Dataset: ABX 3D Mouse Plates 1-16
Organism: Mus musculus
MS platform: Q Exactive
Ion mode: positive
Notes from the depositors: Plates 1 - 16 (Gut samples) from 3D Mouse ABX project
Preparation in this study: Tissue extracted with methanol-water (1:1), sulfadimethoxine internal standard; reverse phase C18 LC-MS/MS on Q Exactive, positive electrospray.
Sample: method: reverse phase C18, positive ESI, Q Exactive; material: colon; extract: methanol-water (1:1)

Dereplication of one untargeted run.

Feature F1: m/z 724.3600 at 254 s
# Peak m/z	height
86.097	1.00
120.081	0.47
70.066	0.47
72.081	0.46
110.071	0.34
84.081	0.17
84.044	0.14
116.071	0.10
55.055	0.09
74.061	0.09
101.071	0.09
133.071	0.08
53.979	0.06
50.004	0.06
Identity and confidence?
Main product ions: 120.081 C8H10N+, 86.097 C5H12N+, 70.066 C4H8N+. C40H47FN7O5+ fits the precursor and fragments; [M+H]+ of C40H46FN7O5. Structure not assigned.

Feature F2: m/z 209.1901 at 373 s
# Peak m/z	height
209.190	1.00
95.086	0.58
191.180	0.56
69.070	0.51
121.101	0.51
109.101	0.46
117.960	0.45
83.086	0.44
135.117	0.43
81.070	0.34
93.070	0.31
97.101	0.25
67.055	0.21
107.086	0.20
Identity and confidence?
The ion is C14H25O+. Likely class: Fatty Acyls. Estimated probability 1.00.

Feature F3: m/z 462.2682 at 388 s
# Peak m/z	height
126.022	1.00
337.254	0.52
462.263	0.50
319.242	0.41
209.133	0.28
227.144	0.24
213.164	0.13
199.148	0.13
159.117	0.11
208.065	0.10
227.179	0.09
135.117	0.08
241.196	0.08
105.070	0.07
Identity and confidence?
Tentative composition C26H40NO4S+. Estimated probability 0.64.

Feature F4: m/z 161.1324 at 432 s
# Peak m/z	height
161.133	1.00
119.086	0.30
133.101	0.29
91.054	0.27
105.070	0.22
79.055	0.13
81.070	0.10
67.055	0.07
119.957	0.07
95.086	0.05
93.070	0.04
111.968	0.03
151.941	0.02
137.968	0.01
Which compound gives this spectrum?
The ion is C12H17+. Estimated probability 1.00.

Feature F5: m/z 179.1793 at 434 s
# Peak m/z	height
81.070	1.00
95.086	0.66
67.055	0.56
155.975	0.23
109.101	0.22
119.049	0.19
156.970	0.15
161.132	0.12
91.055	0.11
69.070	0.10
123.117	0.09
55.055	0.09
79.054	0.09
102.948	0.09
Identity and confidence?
Fragment formulas: 95.086 C7H11+, 81.070 C6H9+. The ion is C13H23+. Estimated probability 1.00.
